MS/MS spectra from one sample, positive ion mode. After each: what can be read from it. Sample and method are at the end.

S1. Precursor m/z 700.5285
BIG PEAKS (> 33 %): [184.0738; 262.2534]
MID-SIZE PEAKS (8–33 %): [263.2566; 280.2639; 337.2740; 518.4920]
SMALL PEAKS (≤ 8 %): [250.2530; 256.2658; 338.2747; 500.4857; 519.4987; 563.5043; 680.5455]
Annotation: The ion is C39H75NO7P+. Likely class: Glycerophospholipids. It comes off at 610 s.

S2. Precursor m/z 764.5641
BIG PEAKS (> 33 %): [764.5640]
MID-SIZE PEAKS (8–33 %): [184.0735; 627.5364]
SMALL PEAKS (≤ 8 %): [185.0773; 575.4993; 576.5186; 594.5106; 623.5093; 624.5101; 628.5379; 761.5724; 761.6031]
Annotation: Level 3: PC O-36:6 | C44H78NO7P | [M+H]+. It comes off at 633 s.

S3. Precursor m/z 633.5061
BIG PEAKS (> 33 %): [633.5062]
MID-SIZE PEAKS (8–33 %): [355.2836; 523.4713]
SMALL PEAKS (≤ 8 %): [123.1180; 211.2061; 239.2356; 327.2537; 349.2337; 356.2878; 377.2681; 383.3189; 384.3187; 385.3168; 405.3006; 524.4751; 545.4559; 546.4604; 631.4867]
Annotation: C37H70NaO6+; most likely C37H70O6 as [M+Na]+. No structure assigned. Likely class: Glycerolipids. It comes off at 644 s.

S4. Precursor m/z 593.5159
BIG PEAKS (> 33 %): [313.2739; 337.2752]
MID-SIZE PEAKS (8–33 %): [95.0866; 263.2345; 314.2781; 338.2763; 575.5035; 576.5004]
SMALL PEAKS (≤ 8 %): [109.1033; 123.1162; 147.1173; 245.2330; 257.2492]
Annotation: C37H69O5+; most likely C37H68O5 as [M+H]+. No structure assigned. Likely class: Glycerolipids. It comes off at 636 s.

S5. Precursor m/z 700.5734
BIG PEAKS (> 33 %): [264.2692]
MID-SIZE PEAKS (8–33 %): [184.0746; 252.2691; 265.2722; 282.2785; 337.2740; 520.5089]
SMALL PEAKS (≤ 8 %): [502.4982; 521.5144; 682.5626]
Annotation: HexCer 18:1;O2/16:0, C40H77NO8, [M+H]+; hexosylceramide by its class-specific fragments. Double-bond positions are not determined. It comes off at 628 s.

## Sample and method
Source given for the study: food metagenome
MS platform: maXis
Study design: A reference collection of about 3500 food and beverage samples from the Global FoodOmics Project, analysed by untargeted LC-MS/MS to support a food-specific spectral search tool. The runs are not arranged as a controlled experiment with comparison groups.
Material: food and beverage
Extract: ethanol
Method: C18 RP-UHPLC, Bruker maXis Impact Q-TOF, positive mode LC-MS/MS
Title: Global Foodomics dataset 3500
